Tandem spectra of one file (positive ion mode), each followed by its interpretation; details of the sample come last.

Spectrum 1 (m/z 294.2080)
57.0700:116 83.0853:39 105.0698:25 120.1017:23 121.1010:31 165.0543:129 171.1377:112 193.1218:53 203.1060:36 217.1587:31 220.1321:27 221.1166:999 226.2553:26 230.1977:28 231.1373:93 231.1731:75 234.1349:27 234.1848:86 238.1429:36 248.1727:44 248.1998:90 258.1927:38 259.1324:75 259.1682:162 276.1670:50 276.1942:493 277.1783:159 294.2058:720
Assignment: No confident match or formula. Retention 1081 s.

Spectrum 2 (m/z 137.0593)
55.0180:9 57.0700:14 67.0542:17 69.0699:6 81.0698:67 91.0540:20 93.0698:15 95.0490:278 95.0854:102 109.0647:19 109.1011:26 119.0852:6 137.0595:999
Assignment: The ion is C8H9O2+. Confidence 1.00. Retention 1082 s.
Annotated peaks: 67.0542 C5H7+ (loss of C3H2O2) | 81.0698 C6H9+ (loss of C2O2) | 91.0540 C7H7+ (loss of CH2O2) | 93.0698 C7H9+ (loss of CO2) | 95.0490 C6H7O+ (loss of C2H2O) | 109.0647 C7H9O+ (loss of CO) | 137.0595 precursor

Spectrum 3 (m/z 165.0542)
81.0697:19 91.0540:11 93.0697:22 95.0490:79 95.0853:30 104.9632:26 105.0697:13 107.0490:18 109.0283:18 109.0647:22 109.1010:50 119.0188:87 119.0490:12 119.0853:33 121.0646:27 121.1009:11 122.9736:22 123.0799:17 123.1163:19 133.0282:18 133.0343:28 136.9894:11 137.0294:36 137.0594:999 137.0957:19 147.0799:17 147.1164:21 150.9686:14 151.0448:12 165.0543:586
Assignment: The ion is C9H9O3+. Confidence 1.00. Retention 1083 s.
Annotated peaks: 95.0490 C6H7O+ (loss of C3H2O2) | 137.0594 C8H9O2+ (loss of CO) | 165.0543 precursor

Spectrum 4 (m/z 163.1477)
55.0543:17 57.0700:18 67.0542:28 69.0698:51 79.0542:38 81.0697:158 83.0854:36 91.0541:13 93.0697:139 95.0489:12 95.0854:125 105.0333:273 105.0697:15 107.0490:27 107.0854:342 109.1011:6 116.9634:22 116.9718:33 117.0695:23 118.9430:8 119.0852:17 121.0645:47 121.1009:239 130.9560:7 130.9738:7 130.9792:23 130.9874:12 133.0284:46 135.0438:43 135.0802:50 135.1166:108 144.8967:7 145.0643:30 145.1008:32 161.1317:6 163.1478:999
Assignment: The ion is C12H19+. Confidence 0.99. Retention 1084 s.
Annotated peaks: 55.0543 C4H7+ | 57.0700 C4H9+ | 67.0542 C5H7+ (loss of C7H12) | 69.0698 C5H9+ (loss of C7H10) | 79.0542 C6H7+ (loss of C6H12) | 81.0697 C6H9+ (loss of C6H10) | 83.0854 C6H11+ (loss of C6H8) | 93.0697 C7H9+ (loss of C5H10) | 95.0854 C7H11+ (loss of C5H8) | 105.0697 C8H9+ (loss of C4H10) | 107.0854 C8H11+ (loss of C4H8) | 119.0852 C9H11+ (loss of C3H8) | 121.1009 C9H13+ (loss of C3H6) | 135.1166 C10H15+ (loss of C2H4) | 163.1478 precursor

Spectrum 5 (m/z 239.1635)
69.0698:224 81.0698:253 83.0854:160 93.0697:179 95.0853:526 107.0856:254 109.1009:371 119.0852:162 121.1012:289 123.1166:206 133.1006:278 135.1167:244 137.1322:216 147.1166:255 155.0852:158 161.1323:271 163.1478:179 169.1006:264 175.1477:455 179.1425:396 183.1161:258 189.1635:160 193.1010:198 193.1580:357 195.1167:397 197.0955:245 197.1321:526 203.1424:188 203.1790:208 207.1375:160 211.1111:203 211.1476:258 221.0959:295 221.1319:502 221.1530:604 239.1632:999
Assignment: The ion is C14H23O3+. Confidence 0.99. Retention 1084 s.
Annotated peaks: 69.0698 C5H9+ | 81.0698 C6H9+ | 83.0854 C6H11+ | 93.0697 C7H9+ | 95.0853 C7H11+ | 107.0856 C8H11+ | 109.1009 C8H13+ | 119.0852 C9H11+ | 121.1012 C9H13+ | 123.1166 C9H15+ | 133.1006 C10H13+ | 135.1167 C10H15+ | 137.1322 C10H17+ | 147.1166 C11H15+ (loss of C3H8O3) | 155.0852 C12H11+ (loss of C2H12O3) | 161.1323 C12H17+ (loss of C2H6O3) | 163.1478 C12H19+ (loss of C2H4O3) | 169.1006 C13H13+ (loss of CH10O3) | 175.1477 C13H19+ (loss of CH2O2 + H2O) | 179.1425 C12H19O+ (loss of C2H4O2) | 193.1580 C13H21O+ (loss of CH2O2) | 203.1424 C14H19O+ (loss of 2 H2O) | 207.1375 C13H19O2+ (loss of CH4O) | 221.1530 C14H21O2+ (loss of H2O) | 239.1632 precursor

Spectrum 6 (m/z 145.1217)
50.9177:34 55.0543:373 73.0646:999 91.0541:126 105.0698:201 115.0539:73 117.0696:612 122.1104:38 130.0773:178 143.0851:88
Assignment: The ion is C8H17O2+. Confidence 1.00. Retention 1086 s.
Annotated peaks: 55.0543 C4H7+ (loss of C4H10O2) | 73.0646 C4H9O+ (loss of C4H8O)

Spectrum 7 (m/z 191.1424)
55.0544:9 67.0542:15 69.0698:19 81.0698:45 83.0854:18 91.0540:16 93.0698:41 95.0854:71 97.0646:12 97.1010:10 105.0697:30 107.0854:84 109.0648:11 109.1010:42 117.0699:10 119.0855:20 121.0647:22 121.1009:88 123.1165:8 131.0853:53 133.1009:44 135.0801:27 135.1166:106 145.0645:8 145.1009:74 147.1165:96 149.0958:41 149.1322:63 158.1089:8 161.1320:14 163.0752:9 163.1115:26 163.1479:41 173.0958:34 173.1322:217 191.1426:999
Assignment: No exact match. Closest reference: Dihydrojasmonic Acid, CCCCCC1C(=O)CCC1CC(=O)O ([M+H-2H2O]+ 177.1274), shifted by +14.0157 (+CH2). 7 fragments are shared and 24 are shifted. That gives C13H19O+. Suggests one more CH2 (methylated form or homolog). The link is tentative. Retention 1089 s.
Annotated peaks: 55.0544 C4H7+ | 67.0542 C5H7+ | 69.0698 C5H9+ | 81.0698 C6H9+ | 83.0854 C6H11+ | 91.0540 C7H7+ | 93.0698 C7H9+ (loss of C6H10O) | 95.0854 C7H11+ (loss of C6H8O) | 97.0646 C6H9O+ (loss of C7H10) | 97.1010 C7H13+ (loss of C6H6O) | 105.0697 C8H9+ (loss of C5H10O) | 107.0854 C8H11+ (loss of C5H8O) | 109.0648 C7H9O+ (loss of C6H10) | 109.1010 C8H13+ (loss of C5H6O) | 117.0699 C9H9+ (loss of C4H10O) | 119.0855 C9H11+ (loss of C4H8O) | 121.0647 C8H9O+ (loss of C5H10) | 121.1009 C9H13+ (loss of C4H6O) | 123.1165 C9H15+ (loss of C4H4O) | 131.0853 C10H11+ (loss of C3H8O) | 133.1009 C10H13+ (loss of C3H6O) | 135.0801 C9H11O+ (loss of C4H8) | 135.1166 C10H15+ (loss of C3H4O) | 145.1009 C11H13+ (loss of C2H6O) | 147.1165 C11H15+ (loss of C2H4O) | 149.0958 C10H13O+ (loss of C3H6) | 149.1322 C11H17+ (loss of C2H2O) | 161.1320 C12H17+ (loss of CH2O) | 163.1115 C11H15O+ (loss of C2H4) | 163.1479 C12H19+ (loss of CO) | 173.1322 C13H17+ (loss of H2O) | 191.1426 precursor

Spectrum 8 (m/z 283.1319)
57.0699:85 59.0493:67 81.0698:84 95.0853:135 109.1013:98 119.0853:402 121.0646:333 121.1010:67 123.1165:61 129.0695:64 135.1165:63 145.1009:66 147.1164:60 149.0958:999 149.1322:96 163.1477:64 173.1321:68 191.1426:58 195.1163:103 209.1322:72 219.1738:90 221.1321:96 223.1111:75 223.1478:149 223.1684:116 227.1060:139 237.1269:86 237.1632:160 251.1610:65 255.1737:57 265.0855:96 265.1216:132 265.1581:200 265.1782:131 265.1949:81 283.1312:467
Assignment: Ion formula probably C18H19O3+. Confidence 0.78. Retention 1090 s.
Annotated peaks: 57.0699 C4H9+ | 59.0493 C3H7O+ | 81.0698 C6H9+ | 95.0853 C7H11+ | 109.1013 C8H13+ | 119.0853 C9H11+ | 121.0646 C8H9O+ | 121.1010 C9H13+ | 129.0695 C10H9+ | 135.1165 C10H15+ | 145.1009 C11H13+ | 147.1164 C11H15+ | 149.0958 C10H13O+ | 195.1163 C15H15+ (loss of C3H4O3) | 209.1322 C16H17+ (loss of C2H2O3) | 221.1321 C17H17+ (loss of CH2O3) | 223.1111 C16H15O+ (loss of C2H4O2) | 227.1060 C15H15O2+ (loss of C3H4O) | 237.1269 C17H17O+ (loss of CH2O2) | 265.1216 C18H17O2+ (loss of H2O) | 283.1312 precursor

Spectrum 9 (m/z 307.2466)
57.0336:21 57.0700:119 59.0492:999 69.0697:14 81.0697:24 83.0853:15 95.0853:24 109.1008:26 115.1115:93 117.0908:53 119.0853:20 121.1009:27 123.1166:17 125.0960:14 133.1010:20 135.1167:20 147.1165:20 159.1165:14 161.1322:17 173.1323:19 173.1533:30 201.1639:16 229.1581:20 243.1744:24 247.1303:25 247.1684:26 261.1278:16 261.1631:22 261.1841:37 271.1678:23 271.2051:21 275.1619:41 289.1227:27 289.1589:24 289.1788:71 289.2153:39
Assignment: Ion C16H35O5+, likely [M+H]+ of C16H34O5; structure open. Likely class: Organooxygen compounds. Confidence 0.94. Retention 1091 s.
Annotated peaks: 57.0700 C4H9+ | 59.0492 C3H7O+ | 115.1115 C7H15O+ | 117.0908 C6H13O2+
Possible structures for C16H34O5 [M+H]+ (probability): CCCCOCC(C)OCC(C)OCC(C)OCC(C)O: 0.30 | 3-[3-[3-(3-butoxypropoxy)propoxy]propoxy]propan-1-ol, CCCCOCCCOCCCOCCCOCCCO: 0.24 | 2-[2-[2-(2-butoxypropoxy)propoxy]propoxy]propan-1-ol, CCCCOC(C)COC(C)COC(C)COC(C)CO: 0.05 | something else: 0.41

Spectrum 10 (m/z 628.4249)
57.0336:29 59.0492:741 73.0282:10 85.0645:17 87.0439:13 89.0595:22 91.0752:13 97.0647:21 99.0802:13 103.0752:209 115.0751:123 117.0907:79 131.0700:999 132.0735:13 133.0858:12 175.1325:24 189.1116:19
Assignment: Ion C30H62NO12+, likely [M+NH4]+ of C30H58O12; structure open. Confidence 0.98. Retention 1093 s.
Annotated peaks: 59.0492 C3H7O+ | 103.0752 C5H11O2+ | 115.0751 C6H11O2+ | 117.0907 C6H13O2+ | 131.0700 C6H11O3+

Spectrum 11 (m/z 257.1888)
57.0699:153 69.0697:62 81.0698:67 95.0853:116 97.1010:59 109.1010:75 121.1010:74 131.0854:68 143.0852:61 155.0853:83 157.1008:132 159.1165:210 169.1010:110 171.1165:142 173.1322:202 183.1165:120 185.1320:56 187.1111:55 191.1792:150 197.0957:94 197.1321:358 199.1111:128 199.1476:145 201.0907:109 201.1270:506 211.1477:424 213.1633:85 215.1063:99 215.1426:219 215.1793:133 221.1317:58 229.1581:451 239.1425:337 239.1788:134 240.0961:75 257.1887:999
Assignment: The ion is C18H25O+. Confidence 0.99. Retention 1096 s.
Annotated peaks: 57.0699 C4H9+ | 69.0697 C5H9+ | 81.0698 C6H9+ | 95.0853 C7H11+ | 97.1010 C7H13+ | 109.1010 C8H13+ | 121.1010 C9H13+ | 131.0854 C10H11+ | 143.0852 C11H11+ | 155.0853 C12H11+ | 157.1008 C12H13+ | 159.1165 C12H15+ (loss of C6H10O) | 169.1010 C13H13+ (loss of C5H12O) | 171.1165 C13H15+ (loss of C5H10O) | 173.1322 C13H17+ (loss of C5H8O) | 183.1165 C14H15+ (loss of C4H10O) | 185.1320 C14H17+ (loss of C4H8O) | 187.1111 C13H15O+ (loss of C5H10) | 191.1792 C14H23+ (loss of C4H2O) | 197.1321 C15H17+ (loss of C3H8O) | 199.1111 C14H15O+ (loss of C4H10) | 199.1476 C15H19+ (loss of C3H6O) | 201.1270 C14H17O+ (loss of C4H8) | 211.1477 C16H19+ (loss of C2H6O) | 213.1633 C16H21+ (loss of C2H4O) | 215.1426 C15H19O+ (loss of C3H6) | 215.1793 C16H23+ (loss of C2H2O) | 229.1581 C16H21O+ (loss of C2H4) | 239.1788 C18H23+ (loss of H2O) | 257.1887 precursor

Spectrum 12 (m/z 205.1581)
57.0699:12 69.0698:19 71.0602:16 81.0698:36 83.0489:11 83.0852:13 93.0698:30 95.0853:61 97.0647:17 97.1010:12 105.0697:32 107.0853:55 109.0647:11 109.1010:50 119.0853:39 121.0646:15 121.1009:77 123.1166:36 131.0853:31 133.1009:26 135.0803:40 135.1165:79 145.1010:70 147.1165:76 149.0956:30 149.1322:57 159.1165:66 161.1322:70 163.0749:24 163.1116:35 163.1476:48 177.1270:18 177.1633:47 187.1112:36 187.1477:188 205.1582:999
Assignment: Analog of b-Caryophyllene oxide (C=C1CCC2OC2(C)CCC2C1CC2(C)C); mass difference -16.0313, -CH4. (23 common, 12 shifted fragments) Likely C14H20O, observed as [M+H]+. The formula is firmer than the structure. Retention 1096 s.
Annotated peaks: 57.0699 C4H9+ | 69.0698 C5H9+ | 81.0698 C6H9+ | 83.0489 C5H7O+ | 83.0852 C6H11+ | 93.0698 C7H9+ | 95.0853 C7H11+ | 97.0647 C6H9O+ | 97.1010 C7H13+ | 105.0697 C8H9+ | 107.0853 C8H11+ (loss of C6H10O) | 109.0647 C7H9O+ (loss of C7H12) | 109.1010 C8H13+ (loss of C6H8O) | 119.0853 C9H11+ (loss of C5H10O) | 121.0646 C8H9O+ (loss of C6H12) | 121.1009 C9H13+ (loss of C5H8O) | 123.1166 C9H15+ (loss of C5H6O) | 131.0853 C10H11+ (loss of C4H10O) | 133.1009 C10H13+ (loss of C4H8O) | 135.0803 C9H11O+ (loss of C5H10) | 135.1165 C10H15+ (loss of C4H6O) | 145.1010 C11H13+ (loss of C3H8O) | 147.1165 C11H15+ (loss of C3H6O) | 149.0956 C10H13O+ (loss of C4H8) | 149.1322 C11H17+ (loss of C3H4O) | 159.1165 C12H15+ (loss of C2H6O) | 161.1322 C12H17+ (loss of C2H4O) | 163.1116 C11H15O+ (loss of C3H6) | 163.1476 C12H19+ (loss of C2H2O) | 177.1633 C13H21+ (loss of CO) | 187.1477 C14H19+ (loss of H2O) | 205.1582 precursor

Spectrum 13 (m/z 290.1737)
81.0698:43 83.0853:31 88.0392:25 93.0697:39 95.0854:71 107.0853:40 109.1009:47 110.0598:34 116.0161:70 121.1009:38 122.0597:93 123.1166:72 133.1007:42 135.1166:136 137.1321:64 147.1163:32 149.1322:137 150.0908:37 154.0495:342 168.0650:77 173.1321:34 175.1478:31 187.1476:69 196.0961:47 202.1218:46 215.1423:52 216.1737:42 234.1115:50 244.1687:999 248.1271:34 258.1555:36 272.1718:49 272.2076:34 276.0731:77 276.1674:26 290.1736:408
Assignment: The ion is C17H24NO3+. Confidence 1.00. Retention 1098 s.
Annotated peaks: 81.0698 C6H9+ | 95.0854 C7H11+ | 109.1009 C8H13+ | 122.0597 C7H8NO+ | 123.1166 C9H15+ | 133.1007 C10H13+ | 135.1166 C10H15+ | 137.1321 C10H17+ | 149.1322 C11H17+ | 154.0495 C7H8NO3+ | 168.0650 C8H10NO3+ | 187.1476 C14H19+ | 196.0961 C10H14NO3+ (loss of C7H10) | 202.1218 C13H16NO+ (loss of C4H8O2) | 215.1423 C15H19O+ (loss of C2H5NO2) | 216.1737 C15H22N+ (loss of C2H2O3) | 234.1115 C13H16NO3+ (loss of C4H8) | 244.1687 C16H22NO+ (loss of CH2O2) | 290.1736 precursor

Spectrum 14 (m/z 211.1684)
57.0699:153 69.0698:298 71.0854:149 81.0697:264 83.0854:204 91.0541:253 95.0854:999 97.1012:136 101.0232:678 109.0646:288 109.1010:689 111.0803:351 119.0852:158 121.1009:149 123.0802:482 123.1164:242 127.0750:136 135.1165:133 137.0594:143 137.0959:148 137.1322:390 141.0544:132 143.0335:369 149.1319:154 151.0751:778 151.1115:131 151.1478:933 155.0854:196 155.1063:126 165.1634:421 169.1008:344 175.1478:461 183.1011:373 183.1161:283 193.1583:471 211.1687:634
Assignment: The ion is C13H23O2+. Confidence 1.00. Retention 1107 s.
Annotated peaks: 57.0699 C4H9+ | 69.0698 C5H9+ | 71.0854 C5H11+ | 81.0697 C6H9+ | 83.0854 C6H11+ | 91.0541 C7H7+ | 95.0854 C7H11+ | 97.1012 C7H13+ | 109.0646 C7H9O+ | 109.1010 C8H13+ | 111.0803 C7H11O+ | 121.1009 C9H13+ (loss of C4H10O2) | 123.0802 C8H11O+ (loss of C5H12O) | 123.1164 C9H15+ (loss of C4H8O2) | 127.0750 C7H11O2+ (loss of C6H12) | 135.1165 C10H15+ (loss of C3H8O2) | 137.0959 C9H13O+ (loss of C4H10O) | 137.1322 C10H17+ (loss of C3H6O2) | 149.1319 C11H17+ (loss of C2H6O2) | 151.1115 C10H15O+ (loss of C3H8O) | 151.1478 C11H19+ (loss of C2H4O2) | 155.1063 C9H15O2+ (loss of C4H8) | 165.1634 C12H21+ (loss of CH2O2) | 175.1478 C13H19+ (loss of 2 H2O) | 193.1583 C13H21O+ (loss of H2O) | 211.1687 precursor

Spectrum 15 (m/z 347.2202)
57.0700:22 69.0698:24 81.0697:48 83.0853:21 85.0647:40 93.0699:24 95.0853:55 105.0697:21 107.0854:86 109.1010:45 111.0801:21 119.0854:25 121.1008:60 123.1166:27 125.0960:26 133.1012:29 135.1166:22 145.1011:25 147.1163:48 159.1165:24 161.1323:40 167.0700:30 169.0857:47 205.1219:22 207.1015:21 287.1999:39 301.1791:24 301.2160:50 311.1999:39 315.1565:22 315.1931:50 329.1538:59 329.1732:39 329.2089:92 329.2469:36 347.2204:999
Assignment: Ion formula probably C21H31O4+. Confidence 0.78. Retention 1115 s.
Annotated peaks: 57.0700 C4H9+ | 69.0698 C5H9+ | 81.0697 C6H9+ | 83.0853 C6H11+ | 85.0647 C5H9O+ | 93.0699 C7H9+ | 95.0853 C7H11+ | 105.0697 C8H9+ | 107.0854 C8H11+ | 109.1010 C8H13+ | 111.0801 C7H11O+ | 119.0854 C9H11+ | 121.1008 C9H13+ | 123.1166 C9H15+ | 125.0960 C8H13O+ | 133.1012 C10H13+ | 135.1166 C10H15+ | 145.1011 C11H13+ | 147.1163 C11H15+ | 159.1165 C12H15+ | 161.1323 C12H17+ | 167.0700 C9H11O3+ | 169.0857 C9H13O3+ | 205.1219 C13H17O2+ | 207.1015 C12H15O3+ | 287.1999 C19H27O2+ (loss of C2H4O2) | 301.1791 C19H25O3+ (loss of C2H6O) | 301.2160 C20H29O2+ (loss of CH2O2) | 311.1999 C21H27O2+ (loss of 2 H2O) | 315.1931 C20H27O3+ (loss of CH4O) | 329.2089 C21H29O3+ (loss of H2O) | 347.2204 precursor

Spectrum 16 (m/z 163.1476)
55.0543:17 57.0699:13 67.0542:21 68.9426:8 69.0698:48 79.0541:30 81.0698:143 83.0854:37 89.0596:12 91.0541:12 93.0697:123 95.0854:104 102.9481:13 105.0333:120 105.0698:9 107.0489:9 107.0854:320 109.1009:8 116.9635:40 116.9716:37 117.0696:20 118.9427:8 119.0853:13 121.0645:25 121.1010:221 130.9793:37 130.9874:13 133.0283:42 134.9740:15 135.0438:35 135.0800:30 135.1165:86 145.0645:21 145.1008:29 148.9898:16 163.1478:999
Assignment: The ion is C12H19+. Confidence 1.00. Retention 1117 s.
Annotated peaks: 55.0543 C4H7+ | 57.0699 C4H9+ | 67.0542 C5H7+ (loss of C7H12) | 69.0698 C5H9+ (loss of C7H10) | 79.0541 C6H7+ (loss of C6H12) | 81.0698 C6H9+ (loss of C6H10) | 83.0854 C6H11+ (loss of C6H8) | 93.0697 C7H9+ (loss of C5H10) | 95.0854 C7H11+ (loss of C5H8) | 107.0854 C8H11+ (loss of C4H8) | 119.0853 C9H11+ (loss of C3H8) | 121.1010 C9H13+ (loss of C3H6) | 135.1165 C10H15+ (loss of C2H4) | 163.1478 precursor

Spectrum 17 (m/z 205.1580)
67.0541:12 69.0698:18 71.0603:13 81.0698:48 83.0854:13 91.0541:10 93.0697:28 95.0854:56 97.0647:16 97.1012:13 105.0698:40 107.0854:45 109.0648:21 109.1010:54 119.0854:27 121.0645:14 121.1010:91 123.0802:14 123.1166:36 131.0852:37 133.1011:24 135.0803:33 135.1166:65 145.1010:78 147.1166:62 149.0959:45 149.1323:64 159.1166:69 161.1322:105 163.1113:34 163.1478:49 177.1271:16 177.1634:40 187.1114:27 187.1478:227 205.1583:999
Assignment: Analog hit: 5-hydroxyculmorin | CC1(C)C(O)CCC2(C)C3C(O)CC2(C)C(O)C31 | [M+H-2H2O]+ | delta -14.0157 | -CH2. (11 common, 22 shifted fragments) That gives C14H21O+. Retention 1118 s.
Annotated peaks: 67.0541 C5H7+ | 69.0698 C5H9+ | 81.0698 C6H9+ | 83.0854 C6H11+ | 91.0541 C7H7+ | 93.0697 C7H9+ | 95.0854 C7H11+ | 97.0647 C6H9O+ | 105.0698 C8H9+ | 107.0854 C8H11+ (loss of C6H10O) | 109.0648 C7H9O+ (loss of C7H12) | 109.1010 C8H13+ (loss of C6H8O) | 119.0854 C9H11+ (loss of C5H10O) | 121.0645 C8H9O+ (loss of C6H12) | 121.1010 C9H13+ (loss of C5H8O) | 123.0802 C8H11O+ (loss of C6H10) | 123.1166 C9H15+ (loss of C5H6O) | 131.0852 C10H11+ (loss of C4H10O) | 133.1011 C10H13+ (loss of C4H8O) | 135.0803 C9H11O+ (loss of C5H10) | 135.1166 C10H15+ (loss of C4H6O) | 145.1010 C11H13+ (loss of C3H8O) | 147.1166 C11H15+ (loss of C3H6O) | 149.0959 C10H13O+ (loss of C4H8) | 149.1323 C11H17+ (loss of C3H4O) | 159.1166 C12H15+ (loss of C2H6O) | 161.1322 C12H17+ (loss of C2H4O) | 163.1113 C11H15O+ (loss of C3H6) | 163.1478 C12H19+ (loss of C2H2O) | 177.1271 C12H17O+ (loss of C2H4) | 177.1634 C13H21+ (loss of CO) | 187.1478 C14H19+ (loss of H2O) | 205.1583 precursor

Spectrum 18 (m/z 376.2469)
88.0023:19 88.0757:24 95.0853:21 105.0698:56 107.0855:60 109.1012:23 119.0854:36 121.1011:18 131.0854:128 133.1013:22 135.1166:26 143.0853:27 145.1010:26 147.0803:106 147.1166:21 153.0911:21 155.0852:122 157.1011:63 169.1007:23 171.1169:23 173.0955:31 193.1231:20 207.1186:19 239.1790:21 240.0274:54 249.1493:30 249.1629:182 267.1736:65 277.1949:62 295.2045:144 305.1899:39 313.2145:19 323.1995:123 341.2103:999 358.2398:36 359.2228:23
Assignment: The ion is C22H34NO4+. Confidence 1.00. Retention 1118 s.
Annotated peaks: 105.0698 C8H9+ | 107.0855 C8H11+ | 131.0854 C10H11+ | 147.0803 C10H11O+ | 155.0852 C12H11+ | 157.1011 C12H13+ | 249.1629 C19H21+ | 267.1736 C19H23O+ | 277.1949 C21H25+ (loss of CH9NO4) | 295.2045 C21H27O+ (loss of CH7NO3) | 323.1995 C22H27O2+ (loss of 2 H2O + NH3) | 341.2103 C22H29O3+ (loss of H2O + NH3)

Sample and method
MS platform: Q Exactive HF
Preparation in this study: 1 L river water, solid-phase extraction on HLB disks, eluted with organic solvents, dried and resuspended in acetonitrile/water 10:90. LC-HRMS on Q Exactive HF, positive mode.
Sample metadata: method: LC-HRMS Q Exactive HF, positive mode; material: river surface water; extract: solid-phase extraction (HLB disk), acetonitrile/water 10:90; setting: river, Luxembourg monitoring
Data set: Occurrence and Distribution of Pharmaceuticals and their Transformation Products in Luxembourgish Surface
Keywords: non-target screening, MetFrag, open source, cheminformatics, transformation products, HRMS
